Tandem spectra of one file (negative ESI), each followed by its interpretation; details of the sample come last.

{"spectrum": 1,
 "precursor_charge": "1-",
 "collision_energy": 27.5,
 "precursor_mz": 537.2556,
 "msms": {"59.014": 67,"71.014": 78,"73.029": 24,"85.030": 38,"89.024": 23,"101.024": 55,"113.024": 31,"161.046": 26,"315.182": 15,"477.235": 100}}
Ion formula C24H41O13-; adduct and structure open.
Peak assignments: 59.014 C2H3O2- | 71.014 C3H3O2- | 73.029 C3H5O2- | 85.030 C4H5O2- | 89.024 C3H5O3- | 101.024 C4H5O3- | 113.024 C5H5O3- | 161.046 C6H9O5- | 315.182 C16H27O6- | 477.235 C22H37O11- (loss of C2H4O2)

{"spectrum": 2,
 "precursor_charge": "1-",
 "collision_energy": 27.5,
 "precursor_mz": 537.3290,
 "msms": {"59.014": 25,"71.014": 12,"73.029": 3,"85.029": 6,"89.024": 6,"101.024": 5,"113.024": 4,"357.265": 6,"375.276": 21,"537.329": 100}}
Likely formula C26H50O11 ([M-H]-, ion C26H49O11-).
Peak assignments: 59.014 C2H3O2- | 71.014 C3H3O2- | 73.029 C3H5O2- | 85.029 C4H5O2- | 89.024 C3H5O3- | 101.024 C4H5O3- | 113.024 C5H5O3- | 357.265 C20H37O5- | 375.276 C20H39O6- | 537.329 C26H49O11- (precursor)

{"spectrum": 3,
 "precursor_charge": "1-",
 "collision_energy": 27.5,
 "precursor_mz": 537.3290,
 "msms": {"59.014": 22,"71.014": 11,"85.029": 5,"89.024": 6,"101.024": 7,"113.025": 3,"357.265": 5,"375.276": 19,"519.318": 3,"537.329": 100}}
Likely formula C26H50O11 ([M-H]-, ion C26H49O11-).
Peak assignments: 59.014 C2H3O2- | 71.014 C3H3O2- | 85.029 C4H5O2- | 89.024 C3H5O3- | 101.024 C4H5O3- | 113.025 C5H5O3- | 357.265 C20H37O5- | 375.276 C20H39O6- | 519.318 C26H47O10- (loss of H2O) | 537.329 C26H49O11- (precursor)

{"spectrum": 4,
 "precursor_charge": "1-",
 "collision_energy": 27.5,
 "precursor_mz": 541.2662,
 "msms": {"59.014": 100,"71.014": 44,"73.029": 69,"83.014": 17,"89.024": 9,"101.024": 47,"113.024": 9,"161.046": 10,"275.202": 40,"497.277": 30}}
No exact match. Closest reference: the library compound, C=C1C(OC2OC(CO)C(O)C(O)C2O)CC2C(C)(C)C(O)CCC2(C)C1CCC(C)=CCOC(=O)CC(=O)O ([M-H]- 569.2967), shifted by -28.0313 (-C2H4). Likely C27H42O11, observed as [M-H]-. The formula is firmer than the structure.
Peak assignments: 59.014 C2H3O2- | 71.014 C3H3O2- | 73.029 C3H5O2- | 83.014 C4H3O2- | 89.024 C3H5O3- | 101.024 C4H5O3- | 113.024 C5H5O3- | 161.046 C6H9O5- | 497.277 C26H41O9- (loss of CO2)

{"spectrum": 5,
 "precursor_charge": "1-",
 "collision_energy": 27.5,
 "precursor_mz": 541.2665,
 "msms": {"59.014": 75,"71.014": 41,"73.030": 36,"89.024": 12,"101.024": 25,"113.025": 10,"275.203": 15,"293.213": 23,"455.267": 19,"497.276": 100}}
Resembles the [M-H]- spectrum of a known compound (C=C1C(OC2OC(CO)C(O)C(O)C2O)CC2C(C)(C)C(O)CCC2(C)C1CCC(C)=CCOC(=O)CC(=O)O, m/z 569.2967); the precursor differs by -C2H4. Likely C27H42O11, observed as [M-H]-. Treat the relationship as a lead only.
Peak assignments: 59.014 C2H3O2- | 71.014 C3H3O2- | 73.030 C3H5O2- | 89.024 C3H5O3- | 101.024 C4H5O3- | 113.025 C5H5O3- | 455.267 C24H39O8- (loss of C3H2O3) | 497.276 C26H41O9- (loss of CO2)

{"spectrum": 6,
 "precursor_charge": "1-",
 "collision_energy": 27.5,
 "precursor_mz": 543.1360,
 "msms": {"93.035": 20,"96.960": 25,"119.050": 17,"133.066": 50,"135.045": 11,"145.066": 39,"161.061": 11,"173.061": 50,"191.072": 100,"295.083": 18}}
Best ion formula, uncertain: C23H27O15-.
Peak assignments: 93.035 C6H5O- | 119.050 C8H7O- | 133.066 C9H9O- | 135.045 C8H7O2- | 145.066 C10H9O- | 161.061 C10H9O2- | 173.061 C11H9O2- | 191.072 C11H11O3- | 295.083 C14H15O7-

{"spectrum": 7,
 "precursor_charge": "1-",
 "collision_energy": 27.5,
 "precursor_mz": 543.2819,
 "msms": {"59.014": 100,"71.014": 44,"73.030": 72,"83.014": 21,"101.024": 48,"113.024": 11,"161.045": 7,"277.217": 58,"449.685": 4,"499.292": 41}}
Likely formula C27H44O11 ([M-H]-, ion C27H43O11-).
Peak assignments: 59.014 C2H3O2- | 71.014 C3H3O2- | 73.030 C3H5O2- | 83.014 C4H3O2- | 101.024 C4H5O3- | 113.024 C5H5O3- | 161.045 C6H9O5- | 277.217 C18H29O2- | 499.292 C26H43O9- (loss of CO2)

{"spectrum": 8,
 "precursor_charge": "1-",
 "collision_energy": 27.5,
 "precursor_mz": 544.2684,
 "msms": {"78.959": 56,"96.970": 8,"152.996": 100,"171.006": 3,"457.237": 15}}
Lipid LPS 20:4 (C26H44NO9P, [M-H]-); chains and positions are not fixed.
Peak assignments: 78.959 O3P- | 96.970 H2O4P- | 152.996 C3H6O5P- | 457.237 C23H38O7P- (loss of C3H5NO2)

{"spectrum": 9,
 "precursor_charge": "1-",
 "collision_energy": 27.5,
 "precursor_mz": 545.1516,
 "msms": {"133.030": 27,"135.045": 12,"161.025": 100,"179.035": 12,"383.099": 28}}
Likely formula C23H30O15 ([M-H]-, ion C23H29O15-). Likely class: Cinnamic acids and derivatives.
Peak assignments: 133.030 C8H5O2- | 135.045 C8H7O2- | 161.025 C9H5O3- | 179.035 C9H7O4- | 383.099 C17H19O10-

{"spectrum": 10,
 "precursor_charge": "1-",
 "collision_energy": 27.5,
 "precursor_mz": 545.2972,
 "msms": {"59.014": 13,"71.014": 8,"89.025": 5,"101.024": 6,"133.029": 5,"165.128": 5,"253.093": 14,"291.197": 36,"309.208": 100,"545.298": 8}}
Likely formula C27H46O11 ([M-H]-, ion C27H45O11-).
Peak assignments: 59.014 C2H3O2- | 71.014 C3H3O2- | 89.025 C3H5O3- | 101.024 C4H5O3- | 133.029 C8H5O2- | 165.128 C11H17O- | 253.093 C9H17O8- | 291.197 C18H27O3- | 309.208 C18H29O4- | 545.298 C27H45O11- (precursor)

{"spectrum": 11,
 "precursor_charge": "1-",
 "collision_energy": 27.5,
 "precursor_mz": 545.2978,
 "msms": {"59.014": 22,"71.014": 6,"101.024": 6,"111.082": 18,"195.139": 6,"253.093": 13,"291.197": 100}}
Ion formula C27H45O11-; adduct and structure open.
Peak assignments: 59.014 C2H3O2- | 71.014 C3H3O2- | 101.024 C4H5O3- | 111.082 C7H11O- | 195.139 C12H19O2- | 253.093 C9H17O8- | 291.197 C18H27O3-

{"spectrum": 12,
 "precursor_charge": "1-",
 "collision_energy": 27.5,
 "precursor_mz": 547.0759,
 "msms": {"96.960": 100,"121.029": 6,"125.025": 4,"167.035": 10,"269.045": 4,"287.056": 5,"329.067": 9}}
Formula only (level 4): C21H24O15S, [M-H]-.
Peak assignments: 96.960 HO4S- | 121.029 C7H5O2- | 125.025 C6H5O3- | 167.035 C8H7O4- | 269.045 C15H9O5- | 287.056 C15H11O6- | 329.067 C17H13O7-

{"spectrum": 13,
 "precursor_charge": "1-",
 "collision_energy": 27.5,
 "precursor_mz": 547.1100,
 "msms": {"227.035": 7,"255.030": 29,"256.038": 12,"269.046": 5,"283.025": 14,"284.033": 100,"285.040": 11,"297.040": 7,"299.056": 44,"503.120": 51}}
Likely formula C25H24O14 ([M-H]-, ion C25H23O14-).
Possible structures for C25H24O14 [M-H]- (probability): 0.16 COc1c(OC2OC(COC(=O)CC(=O)O)C(O)C(O)C2O)cc2occ(-c3ccc(O)cc3)c(=O)c2c1O | 0.06 COc1c(OC2OC(COC(=O)CC(=O)O)C(O)C(O)C2O)cc2oc(-c3ccc(O)cc3)cc(=O)c2c1O | 0.78 something else
Peak assignments: 227.035 C13H7O4- | 256.038 C14H8O5-• | 269.046 C15H9O5- | 284.033 C15H8O6-• | 285.040 C15H9O6- | 297.040 C16H9O6- | 299.056 C16H11O6- | 503.120 C24H23O12- (loss of CO2)

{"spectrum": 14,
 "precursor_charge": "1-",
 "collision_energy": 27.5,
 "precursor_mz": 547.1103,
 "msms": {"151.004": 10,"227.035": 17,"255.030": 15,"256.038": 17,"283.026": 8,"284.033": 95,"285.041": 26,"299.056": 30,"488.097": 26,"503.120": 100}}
Likely formula C25H24O14 ([M-H]-, ion C25H23O14-).
Possible structures for C25H24O14 [M-H]- (probability): 0.16 COc1c(OC2OC(COC(=O)CC(=O)O)C(O)C(O)C2O)cc2occ(-c3ccc(O)cc3)c(=O)c2c1O | 0.06 COc1c(OC2OC(COC(=O)CC(=O)O)C(O)C(O)C2O)cc2oc(-c3ccc(O)cc3)cc(=O)c2c1O | 0.78 something else
Peak assignments: 227.035 C13H7O4- | 256.038 C14H8O5-• | 284.033 C15H8O6-• | 285.041 C15H9O6- | 299.056 C16H11O6- | 488.097 C23H20O12-• | 503.120 C24H23O12- (loss of CO2)

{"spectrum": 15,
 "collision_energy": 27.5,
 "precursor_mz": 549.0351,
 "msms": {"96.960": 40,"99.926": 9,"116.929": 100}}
No annotation.

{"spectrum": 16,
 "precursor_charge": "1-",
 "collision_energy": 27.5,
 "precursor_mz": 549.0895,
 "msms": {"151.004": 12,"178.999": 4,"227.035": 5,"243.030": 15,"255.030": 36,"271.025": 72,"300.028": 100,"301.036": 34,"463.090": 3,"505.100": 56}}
Likely formula C24H22O15 ([M-H]-, ion C24H21O15-). Likely class: Flavonoids.
Possible structures for C24H22O15 [M-H]- (probability): 0.30 Quercetin 3-O-malonylglucoside, O=C(O)CC(=O)OCC1OC(Oc2c(-c3ccc(O)c(O)c3)oc3cc(O)cc(O)c3c2=O)C(O)C(O)C1O | 0.08 O=C(O)CC(=O)OC1C(Oc2c(-c3ccc(O)c(O)c3)oc3cc(O)cc(O)c3c2=O)OC(CO)C(O)C1O | 0.06 O=C(O)CC(=O)OC1C(O)C(CO)OC(Oc2c(-c3ccc(O)c(O)c3)oc3cc(O)cc(O)c3c2=O)C1O | 0.56 something else
Peak assignments: 227.035 C13H7O4- | 243.030 C13H7O5- | 300.028 C15H8O7-• | 301.036 C15H9O7- | 505.100 C23H21O13- (loss of CO2)

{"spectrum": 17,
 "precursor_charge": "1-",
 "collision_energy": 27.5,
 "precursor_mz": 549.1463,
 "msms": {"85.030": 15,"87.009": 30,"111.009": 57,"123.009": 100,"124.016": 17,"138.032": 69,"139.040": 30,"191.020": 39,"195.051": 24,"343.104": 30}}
Best ion formula, uncertain: C22H29O16-.
Peak assignments: 85.030 C4H5O2- | 87.009 C3H3O3- | 111.009 C5H3O3- | 124.016 C6H4O3-• | 138.032 C7H6O3-• | 139.040 C7H7O3- | 191.020 C6H7O7- | 195.051 C6H11O7- | 343.104 C15H19O9-

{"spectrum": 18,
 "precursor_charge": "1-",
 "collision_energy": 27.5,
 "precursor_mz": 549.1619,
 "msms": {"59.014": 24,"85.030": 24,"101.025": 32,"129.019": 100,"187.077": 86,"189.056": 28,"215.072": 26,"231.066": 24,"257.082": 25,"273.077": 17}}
Ion C26H29O13-; neutral C26H30O13, RDBE 12; structure open.
Peak assignments: 59.014 C2H3O2- | 85.030 C4H5O2- | 101.025 C4H5O3- | 129.019 C5H5O4- | 187.077 C12H11O2- | 189.056 C11H9O3- | 215.072 C13H11O3- | 231.066 C13H11O4- | 257.082 C15H13O4- | 273.077 C15H13O5-

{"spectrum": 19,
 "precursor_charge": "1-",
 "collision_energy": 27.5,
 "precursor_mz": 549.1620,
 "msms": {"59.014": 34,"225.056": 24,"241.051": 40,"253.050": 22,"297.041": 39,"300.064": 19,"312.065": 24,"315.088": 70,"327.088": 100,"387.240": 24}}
Best ion formula, uncertain: C26H29O13-.
Peak assignments: 59.014 C2H3O2- | 225.056 C14H9O3- | 241.051 C14H9O4- | 253.050 C15H9O4- | 297.041 C16H9O6- | 300.064 C16H12O6-• | 312.065 C17H12O6-• | 315.088 C17H15O6- | 327.088 C18H15O6-

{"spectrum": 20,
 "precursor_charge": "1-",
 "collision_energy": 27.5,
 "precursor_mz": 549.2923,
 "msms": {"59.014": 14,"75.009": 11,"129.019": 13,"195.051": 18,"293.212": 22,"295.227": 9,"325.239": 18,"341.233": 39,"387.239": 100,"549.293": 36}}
Best ion formula, uncertain: C26H45O12-.
Peak assignments: 59.014 C2H3O2- | 75.009 C2H3O3- | 129.019 C5H5O4- | 195.051 C6H11O7- | 293.212 C18H29O3- | 295.227 C18H31O3- | 325.239 C19H33O4- | 341.233 C19H33O5- | 387.239 C20H35O7- | 549.293 C26H45O12- (precursor)

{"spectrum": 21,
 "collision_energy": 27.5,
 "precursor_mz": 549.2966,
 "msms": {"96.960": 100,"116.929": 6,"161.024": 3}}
Not annotated.

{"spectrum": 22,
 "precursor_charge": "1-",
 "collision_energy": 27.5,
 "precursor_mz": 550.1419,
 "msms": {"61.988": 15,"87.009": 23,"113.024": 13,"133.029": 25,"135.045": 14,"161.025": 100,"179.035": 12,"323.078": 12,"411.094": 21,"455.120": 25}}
Formula only (level 4): ion C21H28NO16-; adduct uncertain.
Peak assignments: 87.009 C3H3O3- | 113.024 C5H5O3- | 133.029 C8H5O2- | 135.045 C8H7O2- | 161.025 C9H5O3- | 179.035 C9H7O4- | 323.078 C15H15O8- | 411.094 C18H19O11- | 455.120 C20H23O12- (loss of CH5NO4)

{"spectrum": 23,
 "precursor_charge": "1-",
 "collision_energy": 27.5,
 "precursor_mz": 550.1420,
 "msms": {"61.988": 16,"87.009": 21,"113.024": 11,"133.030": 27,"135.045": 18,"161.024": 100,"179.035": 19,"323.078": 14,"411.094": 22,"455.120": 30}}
Precursor ion composition C21H28NO16-; no structure assigned.
Peak assignments: 87.009 C3H3O3- | 113.024 C5H5O3- | 133.030 C8H5O2- | 135.045 C8H7O2- | 161.024 C9H5O3- | 179.035 C9H7O4- | 323.078 C15H15O8- | 411.094 C18H19O11- | 455.120 C20H23O12- (loss of CH5NO4)

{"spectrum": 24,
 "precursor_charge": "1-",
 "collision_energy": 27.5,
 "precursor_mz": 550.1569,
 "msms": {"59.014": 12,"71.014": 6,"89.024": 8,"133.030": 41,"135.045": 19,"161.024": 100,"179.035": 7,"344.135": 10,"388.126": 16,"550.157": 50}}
Likely formula C25H29NO13 ([M-H]-, ion C25H28NO13-).
Peak assignments: 59.014 C2H3O2- | 71.014 C3H3O2- | 89.024 C3H5O3- | 133.030 C8H5O2- | 135.045 C8H7O2- | 161.024 C9H5O3- | 179.035 C9H7O4- | 344.135 C15H22NO8- | 388.126 C16H22NO10- | 550.157 C25H28NO13- (precursor)

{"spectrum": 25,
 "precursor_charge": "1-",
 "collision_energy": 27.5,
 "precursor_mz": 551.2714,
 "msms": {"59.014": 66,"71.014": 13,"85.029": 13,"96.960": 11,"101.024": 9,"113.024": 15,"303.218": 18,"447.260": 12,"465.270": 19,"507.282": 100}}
Likely formula C25H44O13 ([M-H]-, ion C25H43O13-).
Peak assignments: 59.014 C2H3O2- | 71.014 C3H3O2- | 85.029 C4H5O2- | 101.024 C4H5O3- | 113.024 C5H5O3- | 303.218 C16H31O5- | 447.260 C22H39O9- | 465.270 C22H41O10- (loss of C3H2O3) | 507.282 C24H43O11- (loss of CO2)

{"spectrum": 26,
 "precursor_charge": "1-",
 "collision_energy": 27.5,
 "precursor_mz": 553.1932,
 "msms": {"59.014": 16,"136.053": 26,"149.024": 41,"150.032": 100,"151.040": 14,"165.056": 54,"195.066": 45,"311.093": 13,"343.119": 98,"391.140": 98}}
Likely formula C26H34O13 ([M-H]-, ion C26H33O13-). Likely class: Lignan glycosides.
Peak assignments: 59.014 C2H3O2- | 136.053 C8H8O2-• | 149.024 C8H5O3- | 150.032 C8H6O3-• | 151.040 C8H7O3- | 165.056 C9H9O3- | 195.066 C10H11O4- | 311.093 C18H15O5- | 343.119 C19H19O6- | 391.140 C20H23O8-

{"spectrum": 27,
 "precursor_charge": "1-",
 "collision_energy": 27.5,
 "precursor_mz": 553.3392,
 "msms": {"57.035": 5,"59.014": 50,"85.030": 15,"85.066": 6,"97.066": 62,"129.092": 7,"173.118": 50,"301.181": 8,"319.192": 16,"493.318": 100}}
Ion formula C30H49O9-; adduct and structure open. Likely class: Steroids and steroid derivatives.
Peak assignments: 57.035 C3H5O- | 59.014 C2H3O2- | 85.030 C4H5O2- | 85.066 C5H9O- | 97.066 C6H9O- | 129.092 C7H13O2- | 173.118 C9H17O3- | 301.181 C19H25O3- | 319.192 C19H27O4- | 493.318 C28H45O7- (loss of C2H4O2)

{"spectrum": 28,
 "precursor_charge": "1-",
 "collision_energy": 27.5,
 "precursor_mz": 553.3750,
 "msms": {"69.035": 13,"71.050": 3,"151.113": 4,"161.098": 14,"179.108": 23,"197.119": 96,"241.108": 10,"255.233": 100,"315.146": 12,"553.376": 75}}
Ion formula C31H53O8-; adduct and structure open.
Peak assignments: 69.035 C4H5O- | 161.098 C11H13O- | 179.108 C11H15O2- | 197.119 C11H17O3- | 241.108 C12H17O5- | 255.233 C16H31O2- | 315.146 C15H23O7- | 553.376 C31H53O8- (precursor)

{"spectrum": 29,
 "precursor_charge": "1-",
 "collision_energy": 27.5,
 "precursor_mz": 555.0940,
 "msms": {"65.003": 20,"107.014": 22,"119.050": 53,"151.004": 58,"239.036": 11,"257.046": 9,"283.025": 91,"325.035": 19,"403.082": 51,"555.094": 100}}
Ion formula C30H19O11-; adduct and structure open.
Peak assignments: 65.003 C4HO- | 119.050 C8H7O- | 257.046 C14H9O5- | 325.035 C17H9O7- | 403.082 C23H15O7- | 555.094 C30H19O11- (precursor)

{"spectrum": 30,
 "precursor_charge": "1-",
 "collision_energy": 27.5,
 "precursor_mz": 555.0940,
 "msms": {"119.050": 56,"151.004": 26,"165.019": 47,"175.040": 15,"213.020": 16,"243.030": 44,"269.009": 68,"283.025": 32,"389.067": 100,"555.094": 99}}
Likely formula C30H20O11 ([M-H]-, ion C30H19O11-).
Peak assignments: 119.050 C8H7O- | 165.019 C8H5O4- | 175.040 C10H7O3- | 243.030 C13H7O5- | 389.067 C22H13O7- | 555.094 C30H19O11- (precursor)

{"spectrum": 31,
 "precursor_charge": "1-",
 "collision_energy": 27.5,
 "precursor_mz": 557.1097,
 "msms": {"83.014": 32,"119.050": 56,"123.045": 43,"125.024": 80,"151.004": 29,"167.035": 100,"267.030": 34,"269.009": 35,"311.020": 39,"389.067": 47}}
Likely formula C30H22O11 ([M-H]-, ion C30H21O11-).
Peak assignments: 83.014 C4H3O2- | 119.050 C8H7O- | 123.045 C7H7O2- | 125.024 C6H5O3- | 167.035 C8H7O4- | 389.067 C22H13O7-

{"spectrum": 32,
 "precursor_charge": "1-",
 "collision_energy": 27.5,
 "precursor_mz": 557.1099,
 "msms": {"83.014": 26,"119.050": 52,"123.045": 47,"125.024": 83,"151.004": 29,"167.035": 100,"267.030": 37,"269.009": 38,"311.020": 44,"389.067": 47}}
Likely formula C30H22O11 ([M-H]-, ion C30H21O11-).
Peak assignments: 83.014 C4H3O2- | 119.050 C8H7O- | 123.045 C7H7O2- | 125.024 C6H5O3- | 167.035 C8H7O4- | 389.067 C22H13O7-

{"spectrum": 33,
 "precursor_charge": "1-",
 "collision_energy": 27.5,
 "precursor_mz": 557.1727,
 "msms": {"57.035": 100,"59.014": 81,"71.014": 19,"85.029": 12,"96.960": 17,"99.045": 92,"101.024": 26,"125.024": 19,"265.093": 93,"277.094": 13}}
Best ion formula, uncertain: C21H33O17-.
Peak assignments: 57.035 C3H5O- | 59.014 C2H3O2- | 71.014 C3H3O2- | 85.029 C4H5O2- | 99.045 C5H7O2- | 101.024 C4H5O3- | 125.024 C6H5O3- | 265.093 C10H17O8- | 277.094 C11H17O8-

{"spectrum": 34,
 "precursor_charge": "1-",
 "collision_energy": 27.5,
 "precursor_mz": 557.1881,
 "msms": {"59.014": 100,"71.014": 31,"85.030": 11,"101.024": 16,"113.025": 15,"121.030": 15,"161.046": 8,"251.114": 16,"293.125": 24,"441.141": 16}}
Ion formula C25H33O14-; adduct and structure open.
Peak assignments: 59.014 C2H3O2- | 71.014 C3H3O2- | 85.030 C4H5O2- | 101.024 C4H5O3- | 113.025 C5H5O3- | 121.030 C7H5O2- | 161.046 C6H9O5- | 251.114 C10H19O7- | 293.125 C12H21O8- | 441.141 C20H25O11-

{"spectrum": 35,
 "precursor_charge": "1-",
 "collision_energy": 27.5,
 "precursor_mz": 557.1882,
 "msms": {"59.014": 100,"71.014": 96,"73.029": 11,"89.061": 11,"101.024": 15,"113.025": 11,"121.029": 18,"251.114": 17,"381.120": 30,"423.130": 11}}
Ion formula C25H33O14-; adduct and structure open.
Peak assignments: 59.014 C2H3O2- | 71.014 C3H3O2- | 73.029 C3H5O2- | 89.061 C4H9O2- | 101.024 C4H5O3- | 113.025 C5H5O3- | 121.029 C7H5O2- | 251.114 C10H19O7- | 381.120 C18H21O9- | 423.130 C20H23O10-

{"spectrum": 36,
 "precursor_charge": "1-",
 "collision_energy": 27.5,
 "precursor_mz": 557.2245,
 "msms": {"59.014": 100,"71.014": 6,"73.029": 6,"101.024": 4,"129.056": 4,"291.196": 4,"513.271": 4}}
Best ion formula, uncertain: C26H37O13-.
Peak assignments: 59.014 C2H3O2- | 71.014 C3H3O2- | 73.029 C3H5O2- | 291.196 C18H27O3-

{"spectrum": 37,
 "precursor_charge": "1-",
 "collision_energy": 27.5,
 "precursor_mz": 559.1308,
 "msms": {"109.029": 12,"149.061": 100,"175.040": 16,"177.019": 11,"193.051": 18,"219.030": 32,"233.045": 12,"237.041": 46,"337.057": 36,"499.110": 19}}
Best ion formula, uncertain: C23H27O16-.
Peak assignments: 109.029 C6H5O2- | 149.061 C9H9O2- | 175.040 C10H7O3- | 177.019 C9H5O4- | 193.051 C10H9O4- | 219.030 C11H7O5- | 237.041 C11H9O6- | 337.057 C15H13O9- | 499.110 C21H23O14- (loss of C2H4O2)

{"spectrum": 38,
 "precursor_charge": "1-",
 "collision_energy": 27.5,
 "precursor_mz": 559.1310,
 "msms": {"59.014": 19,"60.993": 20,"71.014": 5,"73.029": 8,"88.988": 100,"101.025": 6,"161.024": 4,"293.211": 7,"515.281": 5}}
Formula C23H28O16 ([M-H]-), rings plus double bonds: 10. No structure assigned.
Peak assignments: 59.014 C2H3O2- | 60.993 CHO3- | 71.014 C3H3O2- | 73.029 C3H5O2- | 88.988 C2HO4- | 101.025 C4H5O3-

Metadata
Source given for the study: Alsophila spinulosa
Acquired on: Q Exactive
Project: Reference metabolome of Alsophila spinulosa, several tissues, redundant spectra removed
